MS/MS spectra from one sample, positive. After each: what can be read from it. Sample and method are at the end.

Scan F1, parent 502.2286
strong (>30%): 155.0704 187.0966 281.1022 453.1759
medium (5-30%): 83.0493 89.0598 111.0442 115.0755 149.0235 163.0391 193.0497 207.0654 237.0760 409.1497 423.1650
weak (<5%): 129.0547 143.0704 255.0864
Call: Likely formula C23H32O11 ([M+NH4]+, ion C23H36NO11+). Class: Carboxylic acids and derivatives. RT = 491 s.
Assigned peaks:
  453.1759 = C22H29O10+ (CH7NO lost)
  423.1650 = C21H27O9+ (C2H9NO2 lost)
  409.1497 = C20H25O9+ (C3H11NO2 lost)
  281.1022 = C14H17O6+
  255.0864 = C12H15O6+
  237.0760 = C12H13O5+
  207.0654 = C11H11O4+
  193.0497 = C10H9O4+
  187.0966 = C9H15O4+
  163.0391 = C9H7O3+
  155.0704 = C8H11O3+
  149.0235 = C8H5O3+
  143.0704 = C7H11O3+
  129.0547 = C6H9O3+
  115.0755 = C6H11O2+
  111.0442 = C6H7O2+
  89.0598 = C4H9O2+
  83.0493 = C5H7O+

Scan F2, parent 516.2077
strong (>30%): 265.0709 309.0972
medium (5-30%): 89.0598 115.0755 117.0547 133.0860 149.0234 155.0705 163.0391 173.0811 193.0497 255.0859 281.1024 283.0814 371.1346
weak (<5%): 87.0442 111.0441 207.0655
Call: Likely formula C23H30O12 ([M+NH4]+, ion C23H34NO12+). RT = 489 s.
Assigned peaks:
  371.1346 = C17H23O9+ (C6H11NO3 lost)
  309.0972 = C15H17O7+
  283.0814 = C13H15O7+
  281.1024 = C14H17O6+
  265.0709 = C13H13O6+
  255.0859 = C12H15O6+
  193.0497 = C10H9O4+
  173.0811 = C8H13O4+
  163.0391 = C9H7O3+
  155.0705 = C8H11O3+
  149.0234 = C8H5O3+
  133.0860 = C6H13O3+
  117.0547 = C5H9O3+
  115.0755 = C6H11O2+
  89.0598 = C4H9O2+

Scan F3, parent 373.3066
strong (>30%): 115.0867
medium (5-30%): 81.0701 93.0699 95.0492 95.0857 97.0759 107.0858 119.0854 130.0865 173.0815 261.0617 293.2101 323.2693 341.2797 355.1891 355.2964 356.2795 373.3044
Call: Likely formula C20H40N2O4 ([M+H]+, ion C20H41N2O4+). RT = 524 s.
Chance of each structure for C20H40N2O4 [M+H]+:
  CCCCCCCCCCCCC(O)CC(=O)NC(CCCN)C(=O)O (in silico), p=6%
  other, p=94%
Assigned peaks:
  373.3044 = C20H41N2O4+ precursor
  356.2795 = C20H38NO4+ (NH3 lost)
  355.2964 = C20H39N2O3+ (H2O lost)
  341.2797 = C19H37N2O3+ (CH4O lost)
  323.2693 = C19H35N2O2+ (CH6O2 lost)
  173.0815 = C8H13O4+
  130.0865 = C6H12NO2+
  119.0854 = C9H11+
  115.0867 = C5H11N2O+
  107.0858 = C8H11+
  97.0759 = C5H9N2+
  95.0857 = C7H11+
  95.0492 = C6H7O+
  93.0699 = C7H9+
  81.0701 = C6H9+

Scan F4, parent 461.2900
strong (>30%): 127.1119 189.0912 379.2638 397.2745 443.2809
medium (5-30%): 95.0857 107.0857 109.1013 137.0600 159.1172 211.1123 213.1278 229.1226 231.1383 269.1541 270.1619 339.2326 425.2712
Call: Composition C27H41O6+; not identified further. RT = 496 s.
Assigned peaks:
  443.2809 = C27H39O5+ (H2O lost)
  397.2745 = C26H37O3+ (CH2O2 + H2O lost)
  379.2638 = C26H35O2+ (CH6O4 lost)
  339.2326 = C23H31O2+ (C4H10O4 lost)
  270.1619 = C18H22O2+•
  269.1541 = C18H21O2+ (C9H20O4 lost)
  231.1383 = C15H19O2+
  229.1226 = C15H17O2+
  213.1278 = C15H17O+
  211.1123 = C15H15O+
  189.0912 = C12H13O2+
  159.1172 = C12H15+
  137.0600 = C8H9O2+
  127.1119 = C8H15O+
  109.1013 = C8H13+
  107.0857 = C8H11+
  95.0857 = C7H11+

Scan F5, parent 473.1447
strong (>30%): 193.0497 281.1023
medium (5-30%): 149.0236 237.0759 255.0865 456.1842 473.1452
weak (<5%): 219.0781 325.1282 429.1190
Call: Best ion formula, uncertain: C24H25O10+. RT = 510 s.
Assigned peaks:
  473.1452 = C24H25O10+ precursor
  281.1023 = C14H17O6+ (C10H8O4 lost)
  255.0865 = C12H15O6+
  237.0759 = C12H13O5+
  193.0497 = C10H9O4+
  149.0236 = C8H5O3+

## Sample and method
Source given for the study: environmental samples
MS platform: Q Exactive
Preparation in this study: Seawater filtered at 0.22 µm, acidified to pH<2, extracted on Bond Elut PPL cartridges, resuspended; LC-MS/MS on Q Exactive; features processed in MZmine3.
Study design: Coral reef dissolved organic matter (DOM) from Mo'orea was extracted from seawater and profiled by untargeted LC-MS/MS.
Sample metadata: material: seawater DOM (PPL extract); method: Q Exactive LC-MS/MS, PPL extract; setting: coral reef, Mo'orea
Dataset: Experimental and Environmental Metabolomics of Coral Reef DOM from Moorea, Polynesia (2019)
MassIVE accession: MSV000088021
